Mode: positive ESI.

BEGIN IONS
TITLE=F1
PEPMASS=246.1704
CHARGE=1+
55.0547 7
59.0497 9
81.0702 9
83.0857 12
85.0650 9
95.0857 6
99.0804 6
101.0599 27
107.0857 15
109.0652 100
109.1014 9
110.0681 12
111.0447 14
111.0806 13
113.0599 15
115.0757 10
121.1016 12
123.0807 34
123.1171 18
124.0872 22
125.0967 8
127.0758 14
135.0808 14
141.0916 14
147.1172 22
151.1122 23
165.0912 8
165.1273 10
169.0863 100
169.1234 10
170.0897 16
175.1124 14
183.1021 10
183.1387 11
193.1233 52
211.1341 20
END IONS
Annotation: Main product ions: 169.0863 C9H13O3+, 109.0652 C7H9O+. Likely formula C12H20O4 ([M+NH4]+, ion C12H24NO4+). Confidence 0.96. Retention time: 196 s.

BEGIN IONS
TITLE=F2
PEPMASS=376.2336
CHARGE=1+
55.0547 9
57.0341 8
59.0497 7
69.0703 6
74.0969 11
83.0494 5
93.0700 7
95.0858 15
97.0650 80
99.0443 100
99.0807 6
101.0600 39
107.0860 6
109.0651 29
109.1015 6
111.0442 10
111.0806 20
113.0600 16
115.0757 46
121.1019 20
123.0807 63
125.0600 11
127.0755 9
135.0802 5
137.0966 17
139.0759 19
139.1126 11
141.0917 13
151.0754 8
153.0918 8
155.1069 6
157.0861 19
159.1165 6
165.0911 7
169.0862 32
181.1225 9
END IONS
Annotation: Fragment formulas: 99.0443 C5H7O2+, 97.0650 C6H9O+. Likely formula C18H30O7 ([M+NH4]+, ion C18H34NO7+). Confidence 0.95. Retention time: 198 s.

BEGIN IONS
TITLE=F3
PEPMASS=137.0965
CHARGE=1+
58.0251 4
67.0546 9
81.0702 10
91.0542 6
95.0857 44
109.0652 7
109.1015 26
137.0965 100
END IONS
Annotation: Ion formula C9H13O+; adduct and structure open. Confidence 1.00. Retention time: 198 s.
Structure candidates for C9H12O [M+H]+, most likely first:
4-Ethyl-2-methylphenol, CCc1ccc(O)c(C)c1 0.05
2-Ethyl-6-methylphenol, CCc1cccc(C)c1O 0.04
Cc1ccc(C(C)O)cc1 0.04
2-Ethyl-4-methylphenol, CCc1cc(C)ccc1O 0.03
not listed 0.84

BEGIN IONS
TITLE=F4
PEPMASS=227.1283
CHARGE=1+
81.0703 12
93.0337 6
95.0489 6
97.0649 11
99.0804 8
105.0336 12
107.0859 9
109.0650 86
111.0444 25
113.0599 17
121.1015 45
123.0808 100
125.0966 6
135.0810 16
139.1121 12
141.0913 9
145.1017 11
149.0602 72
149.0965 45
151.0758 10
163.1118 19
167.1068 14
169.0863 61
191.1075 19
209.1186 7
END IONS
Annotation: Peaks explained: 149.0602 C9H9O2+, 109.0650 C7H9O+. Ion formula C12H19O4+; adduct and structure open. Confidence 1.00. Retention time: 195 s.

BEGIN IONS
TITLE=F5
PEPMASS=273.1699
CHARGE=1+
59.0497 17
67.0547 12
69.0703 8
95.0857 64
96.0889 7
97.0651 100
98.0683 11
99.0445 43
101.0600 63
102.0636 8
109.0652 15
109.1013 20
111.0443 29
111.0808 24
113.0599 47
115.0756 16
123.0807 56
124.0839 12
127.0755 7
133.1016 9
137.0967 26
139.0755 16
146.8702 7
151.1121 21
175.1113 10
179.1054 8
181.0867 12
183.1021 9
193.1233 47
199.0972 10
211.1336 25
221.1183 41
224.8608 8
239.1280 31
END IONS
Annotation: Fragment formulas: 101.0600 C5H9O2+, 97.0651 C6H9O+, 95.0857 C7H11+. Ion formula C14H25O5+; adduct and structure open. Confidence 0.95. Retention time: 198 s.

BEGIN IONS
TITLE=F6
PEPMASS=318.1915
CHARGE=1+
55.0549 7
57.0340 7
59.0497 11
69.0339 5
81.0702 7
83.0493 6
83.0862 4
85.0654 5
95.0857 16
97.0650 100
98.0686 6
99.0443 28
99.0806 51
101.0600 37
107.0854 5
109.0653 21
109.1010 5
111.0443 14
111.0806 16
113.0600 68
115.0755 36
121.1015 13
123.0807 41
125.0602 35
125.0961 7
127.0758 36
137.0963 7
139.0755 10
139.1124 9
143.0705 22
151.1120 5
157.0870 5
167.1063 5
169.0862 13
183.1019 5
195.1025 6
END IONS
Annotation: Fragment formulas: 113.0600 C6H9O2+, 97.0650 C6H9O+. Ion formula C15H28NO6+; adduct and structure open. Confidence 0.99. Retention time: 198 s.

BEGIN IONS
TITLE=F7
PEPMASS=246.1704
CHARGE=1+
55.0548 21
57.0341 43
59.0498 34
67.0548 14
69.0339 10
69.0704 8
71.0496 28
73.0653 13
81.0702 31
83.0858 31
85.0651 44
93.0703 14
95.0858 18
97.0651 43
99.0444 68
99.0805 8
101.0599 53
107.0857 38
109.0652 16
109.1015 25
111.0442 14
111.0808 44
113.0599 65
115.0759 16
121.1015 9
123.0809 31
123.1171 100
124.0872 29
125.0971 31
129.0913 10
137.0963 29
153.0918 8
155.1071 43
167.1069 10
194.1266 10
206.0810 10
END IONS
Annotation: Likely formula C12H20O4 ([M+NH4]+, ion C12H24NO4+). Confidence 0.92. Retention time: 196 s.

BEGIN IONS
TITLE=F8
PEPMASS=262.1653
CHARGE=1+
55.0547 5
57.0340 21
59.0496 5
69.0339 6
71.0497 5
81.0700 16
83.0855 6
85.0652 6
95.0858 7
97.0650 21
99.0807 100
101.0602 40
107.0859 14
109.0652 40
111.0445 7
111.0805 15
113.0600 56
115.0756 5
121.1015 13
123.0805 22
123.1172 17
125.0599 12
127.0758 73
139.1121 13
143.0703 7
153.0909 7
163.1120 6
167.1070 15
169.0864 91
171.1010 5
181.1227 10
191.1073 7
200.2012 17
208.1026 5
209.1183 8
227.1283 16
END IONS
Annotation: Likely formula C12H20O5 ([M+NH4]+, ion C12H24NO5+). Confidence 0.96. Retention time: 195 s.

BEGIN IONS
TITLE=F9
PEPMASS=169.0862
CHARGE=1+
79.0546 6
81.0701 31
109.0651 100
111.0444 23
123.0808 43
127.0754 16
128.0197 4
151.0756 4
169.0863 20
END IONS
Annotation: Assigned ions: 127.0754 C7H11O2+, 111.0444 C6H7O2+, 109.0651 C7H9O+, 81.0701 C6H9+. Ion formula C9H13O3+; adduct and structure open. Confidence 1.00. Retention time: 197 s.

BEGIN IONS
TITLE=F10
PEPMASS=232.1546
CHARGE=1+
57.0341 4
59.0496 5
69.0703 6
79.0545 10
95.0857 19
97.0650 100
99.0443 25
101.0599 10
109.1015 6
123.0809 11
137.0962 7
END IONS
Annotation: Main product ions: 99.0443 C5H7O2+, 97.0650 C6H9O+, 95.0857 C7H11+. Ion formula C11H22NO4+; adduct and structure open. Confidence 1.00. Retention time: 197 s.

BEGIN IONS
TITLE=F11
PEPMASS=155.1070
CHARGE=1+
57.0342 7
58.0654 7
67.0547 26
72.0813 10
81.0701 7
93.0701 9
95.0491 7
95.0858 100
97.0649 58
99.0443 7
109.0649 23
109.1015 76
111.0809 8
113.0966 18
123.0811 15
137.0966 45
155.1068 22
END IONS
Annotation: Main product ions: 137.0966 C9H13O+, 109.1015 C8H13+, 97.0649 C6H9O+, 95.0858 C7H11+. Ion formula C9H15O2+; adduct and structure open. Confidence 1.00. Retention time: 197 s.

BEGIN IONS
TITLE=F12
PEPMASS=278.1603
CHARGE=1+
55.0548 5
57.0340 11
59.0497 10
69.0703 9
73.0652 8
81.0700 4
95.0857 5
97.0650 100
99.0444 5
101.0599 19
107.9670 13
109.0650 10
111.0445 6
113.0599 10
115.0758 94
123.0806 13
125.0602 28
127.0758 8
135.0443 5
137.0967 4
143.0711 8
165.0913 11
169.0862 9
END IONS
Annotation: Fragments: 125.0602 C7H9O2+, 115.0758 C6H11O2+, 101.0599 C5H9O2+, 97.0650 C6H9O+. Likely formula C12H20O6 ([M+NH4]+, ion C12H24NO6+). Confidence 0.91. Retention time: 196 s.

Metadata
Source: Homo sapiens
Instrument: Q Exactive
Treatment: no bleaching (control)
Method: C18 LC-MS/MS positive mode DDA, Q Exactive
Material: tooth crown (enamel and dentin)
Title: phase 3 300 human teeth samples
Tags: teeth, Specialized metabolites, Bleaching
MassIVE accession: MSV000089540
